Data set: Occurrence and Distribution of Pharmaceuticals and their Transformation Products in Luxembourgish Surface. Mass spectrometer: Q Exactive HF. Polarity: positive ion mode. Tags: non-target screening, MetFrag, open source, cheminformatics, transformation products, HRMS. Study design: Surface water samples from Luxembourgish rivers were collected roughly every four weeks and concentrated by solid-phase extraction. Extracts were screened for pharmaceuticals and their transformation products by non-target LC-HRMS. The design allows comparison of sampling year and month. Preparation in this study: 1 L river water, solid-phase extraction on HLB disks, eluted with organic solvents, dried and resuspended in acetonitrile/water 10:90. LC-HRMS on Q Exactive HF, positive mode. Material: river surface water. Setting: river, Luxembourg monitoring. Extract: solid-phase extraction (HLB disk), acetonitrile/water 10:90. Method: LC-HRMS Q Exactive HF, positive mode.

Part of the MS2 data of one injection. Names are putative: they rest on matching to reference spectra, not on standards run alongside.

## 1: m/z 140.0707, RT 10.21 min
140.0709 100 "C7H10NO2+ precursor"
138.1285 1
125.0473 15 "C6H7NO2+•"
123.0808 1
122.0603 4 "C7H8NO+"
112.0759 2 "C6H10NO+"
110.0603 6 "C6H8NO+"
108.0445 1 "C6H6NO+"
98.0967 1
98.0603 2 "C5H8NO+"
96.0809 1 "C6H10N+"
96.0446 1 "C5H6NO+"
95.0858 1
95.0493 1 "C6H7O+"
92.0497 3 "C6H6N+"
74.0965 2
55.0545 1 "C4H7+"
Likely formula C7H9NO2 ([M+H]+, ion C7H10NO2+).

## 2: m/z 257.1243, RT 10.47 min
257.1250 32 "C10H17N4O4+ precursor"
129.0661 61 "C5H9N2O2+"
127.0505 10 "C5H7N2O2+"
113.0712 27 "C5H9N2O+"
72.0446 100 "C3H6NO+"
The ion is C10H17N4O4+.

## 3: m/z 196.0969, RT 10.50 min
196.0972 70 "C10H14NO3+ precursor"
178.0866 100 "C10H12NO2+"
149.9613 5
The ion is C10H14NO3+.

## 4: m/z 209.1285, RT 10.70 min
209.1287 100 "C11H17N2O2+ precursor"
195.0769 2
191.1070 2
181.1339 10 "C10H17N2O+"
177.0664 2
177.0549 1
167.1434 3
163.1120 1
151.1123 2 "C10H15O+"
149.0965 2 "C10H13O+"
135.0806 2 "C9H11O+"
126.0552 14 "C6H8NO2+"
121.1016 2 "C9H13+"
109.0287 2 "C6H5O2+"
107.0857 1 "C8H11+"
98.0603 20 "C5H8NO+"
84.0809 3 "C5H10N+"
83.0493 4 "C5H7O+"
The ion is C11H17N2O2+.

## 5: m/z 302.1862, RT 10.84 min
302.1877 7 "C17H24N3O2+ precursor"
186.0917 100 "C12H12NO+"
169.1339 8 "C9H17N2O+"
168.0811 24 "C12H10N+"
155.1182 20 "C8H15N2O+"
129.1024 9 "C6H13N2O+"
100.0759 70 "C5H10NO+"
Likely formula C17H23N3O2 ([M+H]+, ion C17H24N3O2+).

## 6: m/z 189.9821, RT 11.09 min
189.9825 100 "C7H6Cl2NO+ precursor"
172.9559 47 "C7H3Cl2O+"
162.0917 3
The ion is C7H6Cl2NO+. Likely class: Benzene and substituted derivatives.

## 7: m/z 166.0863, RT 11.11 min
166.0866 100 "C9H12NO2+ precursor"
148.0759 15 "C9H10NO+"
138.0993 1
138.0916 3 "C8H12NO+"
138.0551 1 "C7H8NO2+"
124.0760 3 "C7H10NO+"
123.0803 1 "C8H11O+"
123.0679 1
120.0891 1
120.0811 5 "C8H10N+"
120.0199 1
110.0966 1 "C7H12N+"
110.0602 1 "C6H8NO+"
105.9640 1
104.9635 1
85.0286 7 "C4H5O2+"
The ion is C9H12NO2+.

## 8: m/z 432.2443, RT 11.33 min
177.1124 6 "C8H17O4+"
145.0861 15 "C7H13O3+"
133.0861 64 "C6H13O3+"
103.0392 27 "C4H7O3+"
101.0600 12 "C5H9O2+"
99.0443 7 "C5H7O2+"
89.0599 100 "C4H9O2+"
87.0444 6 "C4H7O2+"
57.0338 4 "C3H5O+"
Likely formula C17H34O11 ([M+NH4]+, ion C17H38NO11+).

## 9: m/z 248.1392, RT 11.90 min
248.1399 13 "C13H18N3O2+ precursor"
215.9787 24
181.0974 16 "C9H13N2O2+"
155.1181 100 "C8H15N2O+"
98.0602 6 "C5H8NO+"
94.0290 84 "C5H4NO+"
68.0497 5 "C4H6N+"
Likely formula C13H17N3O2 ([M+H]+, ion C13H18N3O2+).

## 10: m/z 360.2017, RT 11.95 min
360.2016 44 "C17H30NO7+ precursor"
342.1913 13 "C17H28NO6+"
274.1651 26 "C13H24NO5+"
256.1547 25 "C13H22NO4+"
230.1390 39 "C11H20NO4+"
212.1284 5 "C11H18NO3+"
200.1286 4 "C10H18NO3+"
198.1128 9 "C10H16NO3+"
188.1287 8 "C9H18NO3+"
170.1178 8 "C9H16NO2+"
144.1024 4 "C7H14NO2+"
143.0706 100 "C7H11O3+"
114.0916 9 "C6H12NO+"
112.0760 7 "C6H10NO+"
87.0442 6 "C4H7O2+"
69.0337 27 "C4H5O+"
Likely formula C17H29NO7 ([M+H]+, ion C17H30NO7+).
Ranked candidates for C17H29NO7 [M+H]+: 0.14 C=C(C)C(=O)OCC(O)CN(CC(C)O)CC(O)COC(=O)C(=C)C (in silico); 0.86 not listed

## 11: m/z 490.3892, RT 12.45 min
133.0862 8
103.0392 16 "C4H7O3+"
100.1123 100 "C6H14N+"
89.0599 14
87.0443 5 "C4H7O2+"
83.0857 10 "C6H11+"
The ion is C30H52NO4+. Likely class: Steroids and steroid derivatives.

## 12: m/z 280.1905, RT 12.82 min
280.1909 63 "C16H26NO3+ precursor"
262.1803 48 "C16H24NO2+"
219.1380 6 "C14H19O2+"
201.1276 16 "C14H17O+"
164.1074 9 "C10H14NO+"
150.0270 23
149.0235 22 "C8H5O3+"
135.0442 29 "C8H7O2+"
110.0967 6 "C7H12N+"
107.0493 100 "C7H7O+"
58.0654 38 "C3H8N+"
The ion is C16H26NO3+.

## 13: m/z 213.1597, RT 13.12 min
213.1599 49 "C11H21N2O2+ precursor"
131.0817 8 "C5H11N2O2+"
114.0552 6 "C5H8NO2+"
88.0759 100 "C4H10NO+"
83.0857 5 "C6H11+"
Likely formula C11H20N2O2 ([M+H]+, ion C11H21N2O2+). Likely class: Oxazinanes.
Ranked candidates for C11H20N2O2 [M+H]+: 0.24 N-cyclohexylmorpholine-4-carboxamide, O=C(NC1CCCCC1)N1CCOCC1; 0.76 not listed

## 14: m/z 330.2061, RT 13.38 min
330.2065 100 "C20H28NO3+ precursor"
274.1437 2 "C16H20NO3+"
258.1493 2 "C16H20NO2+"
212.1648 5 "C12H22NO2+"
194.1543 30 "C12H20NO+"
156.1022 8 "C8H14NO2+"
154.1229 2 "C9H16NO+"
138.0915 28 "C8H12NO+"
122.0966 4 "C8H12N+"
110.0966 5 "C7H12N+"
98.0602 2 "C5H8NO+"
94.0652 1 "C6H8N+"
91.0544 9 "C7H7+"
Likely formula C20H28NO3 ([M]+, ion C20H28NO3+).
Ranked candidates for C20H28NO3 [M]+: 0.10 CCCC[N+]1(C)C2CC(OC(=O)Cc3ccccc3)CC1C1OC12; 0.06 CC(C)C[N+]1(C)C2CC(OC(=O)Cc3ccccc3)CC1C1OC12 (in silico); 0.84 not listed

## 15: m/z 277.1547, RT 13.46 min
277.1567 12 "C15H21N2O3+ precursor"
259.1697 6
259.1449 62 "C15H19N2O2+"
259.0962 6
244.1215 6
235.1700 6
231.1384 13
231.1024 10 "C14H15O3+"
217.1225 15 "C14H17O2+"
217.0863 5 "C13H13O3+"
213.1278 7
203.1070 7 "C13H15O2+"
193.0973 15 "C10H13N2O2+"
189.0914 7 "C12H13O2+"
175.1123 6 "C12H15O+"
171.1172 5 "C13H15+"
136.0760 46 "C8H10NO+"
124.0760 100 "C7H10NO+"
Best ion formula, uncertain: C15H21N2O3+. Another ion of the same compound would help confirm this.

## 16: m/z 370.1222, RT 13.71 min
370.1223 65 "C19H20N3O3S+ precursor"
324.1165 11 "C18H18N3OS+"
322.1552 100 "C19H20N3O2+"
276.1496 4 "C18H18N3+"
269.0745 14 "C15H13N2OS+"
247.1231 6 "C17H15N2+"
221.1076 96 "C15H13N2+"
84.0810 11 "C5H10N+"
Likely formula C19H19N3O3S ([M+H]+, ion C19H20N3O3S+). Likely class: Benzothiazepines.
Ranked candidates for C19H19N3O3S [M+H]+: 0.22 O=C(O)CN1CCN(C2=Nc3ccccc3S(=O)c3ccccc32)CC1 (in silico); 0.78 not listed

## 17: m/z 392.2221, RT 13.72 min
392.2224 100 "C25H30NO3+ precursor"
182.1543 14 "C11H20NO+"
164.1437 27 "C11H18N+"
149.0236 2 "C8H5O3+"
89.0599 1
Putatively Trospium (C25H30NO3, [M]+): c1ccccc1C(O)(C(=O)OC1CC2CCC(C1)[N+]21CCCC1)c1ccccc1 Isomers are not excluded. Compound class: Benzenoids > Benzene and substituted derivatives.

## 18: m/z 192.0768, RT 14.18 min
192.0766 21 "C9H10N3O2+ precursor"
174.0916 6
174.0666 49 "C9H8N3O+"
164.1076 9
146.1049 5
146.0602 5
120.0559 81 "C6H6N3+"
119.0494 100 "C8H7O+"
100.0758 6
55.0182 21 "C3H3O+"
Likely formula C9H9N3O2 ([M+H]+, ion C9H10N3O2+).
Ranked candidates for C9H9N3O2 [M+H]+: 0.10 3-(benzotriazol-1-yl)propanoic acid, O=C(O)CCn1nnc2ccccc21; 0.90 not listed

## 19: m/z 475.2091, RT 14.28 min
360.1452 5 "C20H18N5O2+"
235.0981 100
223.0983 5 "C13H11N4+"
207.0920 89 "C14H11N2+"
116.0707 13 "C5H10NO2+"
99.0442 39 "C5H7O2+"
98.0602 7 "C5H8NO+"
Likely formula C25H26N6O4 ([M+H]+, ion C25H27N6O4+).

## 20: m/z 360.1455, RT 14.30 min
235.0981 41 "C14H11N4+"
223.0980 4 "C13H11N4+"
207.0919 100 "C14H11N2+"
206.0842 6
190.0654 7 "C14H8N+"
180.0811 11 "C13H10N+"
Likely formula C20H17N5O2 ([M+H]+, ion C20H18N5O2+). Likely class: Benzene and substituted derivatives.

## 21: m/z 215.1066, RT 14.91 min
215.1071 100 "C14H15O2+ precursor"
197.1327 3
197.0965 4 "C14H13O+"
187.1484 2
187.1121 4 "C13H15O+"
187.0759 1 "C12H11O2+"
173.1327 2
173.0964 5 "C12H13O+"
171.1172 1 "C13H15+"
169.1016 4 "C13H13+"
159.1170 3 "C12H15+"
159.0808 3 "C11H11O+"
159.0532 2
158.0499 2
157.1016 2 "C12H13+"
155.0857 1 "C12H11+"
145.1015 2 "C11H13+"
74.0965 2
The ion is C14H15O2+.

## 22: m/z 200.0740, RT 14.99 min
200.0709 62
172.1208 10
172.0842 7
158.1048 11
155.0165 100 "C7H7O2S+"
154.0421 24
126.0915 16 "C7H12NO+"
119.0606 64
109.0651 93 "C7H9O+"
107.0493 12 "C7H7O+"
105.0701 18 "C8H9+"
101.0791 10
100.0759 17 "C5H10NO+"
91.0544 58 "C7H7+"
75.0999 20
74.0965 52
60.0810 22 "C3H10N+"
57.0702 8 "C4H9+"
Likely formula C9H13NO2S ([M+H]+, ion C9H14NO2S+). Likely class: Benzene and substituted derivatives.

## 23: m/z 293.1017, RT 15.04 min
275.0917 14 "C15H15O5+"
247.0969 14 "C14H15O4+"
233.0813 5 "C13H13O4+"
219.0656 100 "C12H11O4+"
203.1073 4 "C13H15O2+"
175.0758 33 "C11H11O2+"
The ion is C15H17O6+.

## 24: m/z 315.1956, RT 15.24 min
315.1961 100 "C20H27O3+ precursor"
297.1851 19 "C20H25O2+"
297.1487 11
279.1749 16 "C20H23O+"
269.1902 9 "C19H25O+"
269.1540 12 "C18H21O2+"
255.1739 6 "C18H23O+"
255.1381 6 "C17H19O2+"
227.1428 5 "C16H19O+"
225.1279 6 "C16H17O+"
213.1276 6 "C15H17O+"
209.1325 7 "C16H17+"
201.1277 7 "C14H17O+"
187.1122 15 "C13H15O+"
175.1118 5 "C12H15O+"
173.0965 15 "C12H13O+"
161.0962 7 "C11H13O+"
121.0650 8 "C8H9O+"
The ion is C20H27O3+.

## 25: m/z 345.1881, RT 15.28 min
345.1887 100 "C15H30NaO7+ precursor"
327.1593 2
299.1648 3
281.1538 2
273.1676 42 "C12H26NaO5+"
217.1073 2 "C10H17O5+"
173.0813 6 "C8H13O4+"
155.0705 7 "C8H11O3+"
Likely formula C15H30O7 ([M+Na]+, ion C15H30NaO7+).
Ranked candidates for C15H30O7 [M+Na]+: 0.45 CCCCOCCOCCOCCOCCOCCC(=O)O; 0.04 CC(O)COC(C)COC(C)COC(C)COCCC(=O)O; 0.03 CC(O)COC(C)COC(C)COC(C)COC(C)C(=O)O (in silico); 0.03 CC(C)COCCOCCOCCOCCOCCC(=O)O (in silico); 0.45 not listed

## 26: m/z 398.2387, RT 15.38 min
380.1854 4
175.0967 5 "C8H15O4+"
133.0862 7 "C6H13O3+"
131.0706 98 "C6H11O3+"
117.0912 4 "C6H13O2+"
117.0549 100 "C5H9O3+"
103.0755 23 "C5H11O2+"
89.0599 13 "C4H9O2+"
59.0494 91 "C3H7O+"
Likely formula C17H32O9 ([M+NH4]+, ion C17H36NO9+). Likely class: Carboxylic acids and derivatives.

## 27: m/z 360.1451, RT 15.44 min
235.0981 39 "C14H11N4+"
207.0920 100 "C14H11N2+"
206.0842 6
190.0654 7 "C14H8N+"
180.0811 10 "C13H10N+"
Likely formula C20H17N5O2 ([M+H]+, ion C20H18N5O2+). Likely class: Benzene and substituted derivatives.

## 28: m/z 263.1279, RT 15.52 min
263.1277 100 "C15H19O4+ precursor"
245.1538 10
245.1177 8 "C15H17O3+"
230.0072 4
217.1589 7
217.1227 9 "C14H17O2+"
203.1435 5
203.1070 20 "C13H15O2+"
201.0914 6 "C13H13O2+"
199.1121 12 "C14H15O+"
189.1278 4 "C13H17O+"
189.0915 2 "C12H13O2+"
175.1119 2 "C12H15O+"
175.0754 2 "C11H11O2+"
161.0966 2 "C11H13O+"
161.0597 2 "C10H9O2+"
147.0807 2 "C10H11O+"
135.0806 3 "C9H11O+"
The ion is C15H19O4+.

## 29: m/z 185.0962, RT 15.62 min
185.0966 100 "C13H13O+ precursor"
170.1093 5
170.0728 1
167.0859 2 "C13H11+"
157.1015 14 "C12H13+"
157.0652 7 "C11H9O+"
156.0938 1
144.0572 1
143.0858 9 "C11H11+"
142.0778 2 "C11H10+•"
141.0702 1 "C11H9+"
139.1120 1
129.0702 4 "C10H9+"
125.0961 1
125.0598 1
109.1013 2
104.0622 1
93.0701 1 "C7H9+"
The ion is C13H13O+.
